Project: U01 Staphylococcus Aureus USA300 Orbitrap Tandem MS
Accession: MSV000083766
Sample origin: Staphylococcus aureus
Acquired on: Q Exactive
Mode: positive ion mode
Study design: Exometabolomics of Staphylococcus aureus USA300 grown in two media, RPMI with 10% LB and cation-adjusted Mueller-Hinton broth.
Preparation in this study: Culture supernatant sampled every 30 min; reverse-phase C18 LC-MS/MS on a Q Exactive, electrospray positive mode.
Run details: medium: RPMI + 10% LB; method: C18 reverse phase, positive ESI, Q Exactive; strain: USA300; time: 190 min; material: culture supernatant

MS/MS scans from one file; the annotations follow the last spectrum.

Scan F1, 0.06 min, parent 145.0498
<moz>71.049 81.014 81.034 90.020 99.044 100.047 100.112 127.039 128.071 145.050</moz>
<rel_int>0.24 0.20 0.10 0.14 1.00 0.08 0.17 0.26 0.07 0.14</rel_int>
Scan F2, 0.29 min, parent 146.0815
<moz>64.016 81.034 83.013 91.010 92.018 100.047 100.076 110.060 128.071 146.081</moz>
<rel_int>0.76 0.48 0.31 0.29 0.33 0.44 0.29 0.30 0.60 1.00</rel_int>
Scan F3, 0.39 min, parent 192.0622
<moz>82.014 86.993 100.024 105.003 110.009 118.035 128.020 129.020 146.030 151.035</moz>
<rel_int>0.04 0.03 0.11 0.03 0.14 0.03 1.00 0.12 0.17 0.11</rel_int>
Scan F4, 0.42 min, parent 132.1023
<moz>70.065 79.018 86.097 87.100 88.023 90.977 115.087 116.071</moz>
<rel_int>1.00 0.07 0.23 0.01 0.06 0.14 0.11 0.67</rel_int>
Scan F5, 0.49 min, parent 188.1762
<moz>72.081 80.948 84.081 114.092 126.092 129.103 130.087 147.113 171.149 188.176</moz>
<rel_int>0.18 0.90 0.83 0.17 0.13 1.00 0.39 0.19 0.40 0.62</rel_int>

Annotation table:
F1 (145.0498): Ion formula C6H9O4+; adduct and structure open.
Fragment ions: 145.050 = C6H9O4+ (precursor); 127.039 = C6H7O3+; 99.044 = C5H7O2+; 81.034 = C5H5O+; 71.049 = C4H7O+
F2 (146.0815): Ion formula C6H12NO3+; adduct and structure open. Estimated probability 0.93.
Fragment ions: 146.081 = C6H12NO3+ (precursor); 128.071 = C6H10NO2+; 110.060 = C6H8NO+; 100.076 = C5H10NO+; 83.013 = C4H3O2+; 81.034 = C5H5O+
F3 (192.0622): Not annotated.
F4 (132.1023): C6H14NO2+; most likely C6H13NO2 as [M+H]+. No structure assigned. Estimated probability 0.95.
Structure candidates for C6H13NO2 [M+H]+, most likely first: 18% Leucine, CC(C)CC(N)C(=O)O; 82% something else
Fragment ions: 116.071 = C5H10NO2+; 86.097 = C5H12N+; 70.065 = C4H8N+
F5 (188.1762): C9H22N3O+; most likely C9H21N3O as [M+H]+. No structure assigned. Class: Carboximidic acids and derivatives. Estimated probability 0.95.
Structure candidates for C9H21N3O [M+H]+, most likely first: 34% N1-Acetylspermidine, CC(=O)NCCCNCCCCN; 7% N8-Acetylspermidine, CC(=O)NCCCCNCCCN; 59% something else
Fragment ions: 188.176 = C9H22N3O+ (precursor); 171.149 = C9H19N2O+; 129.103 = C6H13N2O+; 114.092 = C6H12NO+; 84.081 = C5H10N+; 72.081 = C4H10N+
